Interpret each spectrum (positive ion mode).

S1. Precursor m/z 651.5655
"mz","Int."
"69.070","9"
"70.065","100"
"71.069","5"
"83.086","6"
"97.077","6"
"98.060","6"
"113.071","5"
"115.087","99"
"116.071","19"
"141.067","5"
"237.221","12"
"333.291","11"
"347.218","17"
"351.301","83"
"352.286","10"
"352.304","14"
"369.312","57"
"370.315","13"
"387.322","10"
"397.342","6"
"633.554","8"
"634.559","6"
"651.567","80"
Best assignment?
Peaks explained: 369.312 C21H41N2O3+, 351.301 C21H39N2O2+, 237.221 C16H29O+, 116.071 C5H10NO2+, 115.087 C5H11N2O+, 70.065 C4H8N+. Ion C39H75N2O5+, likely [M+H]+ of C39H74N2O5; structure open. Class: Carboxylic acids and derivatives. Confidence 0.95. Retention 16.0 min.
Candidates for C39H74N2O5 [M+H]+, with the chance of each: CCCCCCCCC=CCCCCCCCC(=O)OC(CCCCCCCCCCCCC)CC(=O)NC(CCCN)C(=O)O (in silico): 12%; CCCCCCCCC=CCCCCCCCC(=O)OC(CCCCCCCC)CCCCCCC(=O)NC(CCCN)C(=O)O: 8%; CCCCCCC=CCCCCCCCC(=O)OC(CCCCCCCCC)CCCCCCCC(=O)NC(CCCN)C(=O)O: 5%; something else: 75%

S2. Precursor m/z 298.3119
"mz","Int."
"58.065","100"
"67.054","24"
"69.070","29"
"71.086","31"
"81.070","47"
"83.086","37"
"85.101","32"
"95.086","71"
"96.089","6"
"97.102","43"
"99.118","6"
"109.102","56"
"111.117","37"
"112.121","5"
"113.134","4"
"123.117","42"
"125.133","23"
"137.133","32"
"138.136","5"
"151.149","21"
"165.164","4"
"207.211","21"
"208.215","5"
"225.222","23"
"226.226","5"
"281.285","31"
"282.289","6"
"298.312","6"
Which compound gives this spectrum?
Ion C19H40NO+, likely [M+H]+ of C19H39NO; structure open. Confidence 0.95. Retention 16.3 min.

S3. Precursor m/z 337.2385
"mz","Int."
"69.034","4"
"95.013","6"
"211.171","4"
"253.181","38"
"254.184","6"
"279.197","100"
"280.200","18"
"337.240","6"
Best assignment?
Fragment formulas: 279.197 C17H27O3+, 253.181 C15H25O3+, 211.171 C13H23O2+, 95.013 C5H3O2+. Ion C20H33O4+, likely [M+H]+ of C20H32O4; structure open. Confidence 0.98. Retention 16.7 min.

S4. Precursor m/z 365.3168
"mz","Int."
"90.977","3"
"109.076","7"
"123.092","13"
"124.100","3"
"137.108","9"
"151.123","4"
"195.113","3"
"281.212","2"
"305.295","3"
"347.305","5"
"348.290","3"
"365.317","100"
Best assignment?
Peaks explained: 347.305 C22H39N2O+, 137.108 C8H13N2+, 123.092 C7H11N2+, 109.076 C6H9N2+. Ion C22H41N2O2+, likely [M+H]+ of C22H40N2O2; structure open. Confidence 0.73. Retention 18.2 min.

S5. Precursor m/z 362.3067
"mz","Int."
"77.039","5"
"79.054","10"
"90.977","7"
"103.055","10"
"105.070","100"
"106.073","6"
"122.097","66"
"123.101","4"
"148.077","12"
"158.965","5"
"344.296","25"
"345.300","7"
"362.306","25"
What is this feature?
Assigned ions: 122.097 C8H12N+, 105.070 C8H9+. Ion formula C23H40NO2+; adduct and structure open. Class: Fatty Acyls. Confidence 1.00. Retention 18.6 min.

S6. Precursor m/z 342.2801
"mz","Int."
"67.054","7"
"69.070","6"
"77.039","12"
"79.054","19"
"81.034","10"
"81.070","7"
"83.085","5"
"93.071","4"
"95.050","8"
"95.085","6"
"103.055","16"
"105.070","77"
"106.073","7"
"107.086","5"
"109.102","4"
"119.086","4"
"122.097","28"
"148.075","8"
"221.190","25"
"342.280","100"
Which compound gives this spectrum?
Tentative composition C23H36NO+. Confidence 0.65. Retention 18.8 min.

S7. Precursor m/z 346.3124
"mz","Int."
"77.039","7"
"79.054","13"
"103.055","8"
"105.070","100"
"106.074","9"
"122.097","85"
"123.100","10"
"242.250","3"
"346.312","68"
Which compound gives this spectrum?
Fragments: 122.097 C8H12N+, 105.070 C8H9+. Ion C23H40NO+, likely [M+H]+ of C23H39NO; structure open. Class: Fatty Acyls. Confidence 0.98. Retention 19.6 min.
Candidates for C23H39NO [M+H]+, with the chance of each: N-(2-phenylethyl)pentadecanamide, CCCCCCCCCCCCCCC(=O)NCCc1ccccc1: 5%; something else: 95%

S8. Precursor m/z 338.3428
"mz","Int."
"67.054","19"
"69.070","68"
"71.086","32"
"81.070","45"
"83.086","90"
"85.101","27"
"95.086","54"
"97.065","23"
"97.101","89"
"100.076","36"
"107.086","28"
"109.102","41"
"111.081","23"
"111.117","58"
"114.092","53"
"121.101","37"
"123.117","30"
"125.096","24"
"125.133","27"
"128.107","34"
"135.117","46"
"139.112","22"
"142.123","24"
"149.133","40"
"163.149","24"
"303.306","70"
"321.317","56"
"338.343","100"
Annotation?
C22H43NO, seen as [M+H]+: FA 22:1 amide. Class: fatty acid amide. Retention 21.8 min.

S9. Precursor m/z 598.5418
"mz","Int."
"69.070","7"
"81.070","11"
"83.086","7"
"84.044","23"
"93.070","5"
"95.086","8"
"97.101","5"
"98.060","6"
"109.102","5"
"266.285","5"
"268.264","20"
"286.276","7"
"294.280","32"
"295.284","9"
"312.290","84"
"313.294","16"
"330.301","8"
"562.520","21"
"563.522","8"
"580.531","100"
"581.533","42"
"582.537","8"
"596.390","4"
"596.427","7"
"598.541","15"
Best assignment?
Main product ions: 580.531 C36H70NO4+, 562.520 C36H68NO3+, 312.290 C19H38NO2+, 294.280 C19H36NO+, 268.264 C17H34NO+, 84.044 C4H6NO+. Ion C36H72NO5+, likely [M+H]+ of C36H71NO5; structure open. Confidence 0.79. Retention 22.6 min.

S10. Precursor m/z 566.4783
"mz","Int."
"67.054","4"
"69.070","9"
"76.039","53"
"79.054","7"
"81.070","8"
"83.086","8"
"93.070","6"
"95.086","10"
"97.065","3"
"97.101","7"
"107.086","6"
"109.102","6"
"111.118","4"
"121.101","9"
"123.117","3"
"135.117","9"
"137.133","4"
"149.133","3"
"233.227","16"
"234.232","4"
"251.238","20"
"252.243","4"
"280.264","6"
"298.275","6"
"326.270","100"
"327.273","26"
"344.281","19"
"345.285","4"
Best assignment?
Fragment formulas: 344.281 C19H38NO4+, 326.270 C19H36NO3+, 251.238 C17H31O+, 233.227 C17H29+, 95.086 C7H11+, 76.039 C2H6NO2+. Ion C34H64NO5+, likely [M+H]+ of C34H63NO5; structure open. Class: Carboxylic acids and derivatives. Confidence 0.98. Retention 23.0 min.
Candidates for C34H63NO5 [M+H]+, with the chance of each: CC(C)CCCCCCCC=CCCC(=O)OC(CCCCCCCCCCCC(C)C)CC(=O)NCC(=O)O: 19%; CCCCCC=CCCCCCCCC(=O)OC(CCCCCCCC)CCCCCCCC(=O)NCC(=O)O: 6%; something else: 75%

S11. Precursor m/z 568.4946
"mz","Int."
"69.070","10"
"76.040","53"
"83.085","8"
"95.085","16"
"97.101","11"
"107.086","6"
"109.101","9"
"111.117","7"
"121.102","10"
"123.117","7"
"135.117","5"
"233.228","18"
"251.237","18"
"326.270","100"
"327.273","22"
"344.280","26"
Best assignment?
Fragments: 344.280 C19H38NO4+, 326.270 C19H36NO3+, 251.237 C17H31O+, 233.228 C17H29+, 95.085 C7H11+, 76.040 C2H6NO2+. Ion C34H66NO5+, likely [M+H]+ of C34H65NO5; structure open. Class: Carboxylic acids and derivatives. Confidence 0.99. Retention 23.6 min.
Candidates for C34H65NO5 [M+H]+, with the chance of each: CC(C)CCCCCCCCCCCC(=O)OC(CCCCCCCCCCCC(C)C)CC(=O)NCC(=O)O: 49%; CCCCCCCCCCCCCCC(CC(=O)NCC(=O)O)OC(=O)CCCCCCCCCCCC(C)C: 9%; something else: 42%

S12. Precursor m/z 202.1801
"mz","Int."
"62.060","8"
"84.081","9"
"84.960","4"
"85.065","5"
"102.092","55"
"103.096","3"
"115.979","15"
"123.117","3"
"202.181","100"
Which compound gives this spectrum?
Characteristic ions: 84.081 tetrahydropyridinium (piperidine type). C11H23NO2, [M+H]+: 4-Hydroxy-1-(2-hydroxyethyl)-2,2,6,6-tetramethylpiperidine or an isomer (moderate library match). CC1(C)CC(O)CC(C)(C)N1CCO. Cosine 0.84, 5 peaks. Retention 27.4 min.

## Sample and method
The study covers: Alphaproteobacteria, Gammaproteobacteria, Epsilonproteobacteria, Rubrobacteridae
Mass spectrometer: maXis
Preparation in this study: Cultures (100 mL, mostly ASW/HD 1:10) grown 3-5 days; biomass extracted with acetone, reconstituted in acetonitrile; UPLC C18 column, positive ESI, Bruker maXis HD QToF, data-dependent MS/MS.
Method: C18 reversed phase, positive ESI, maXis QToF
Material: bacterial cells
Extract: acetone extract of biomass
Project: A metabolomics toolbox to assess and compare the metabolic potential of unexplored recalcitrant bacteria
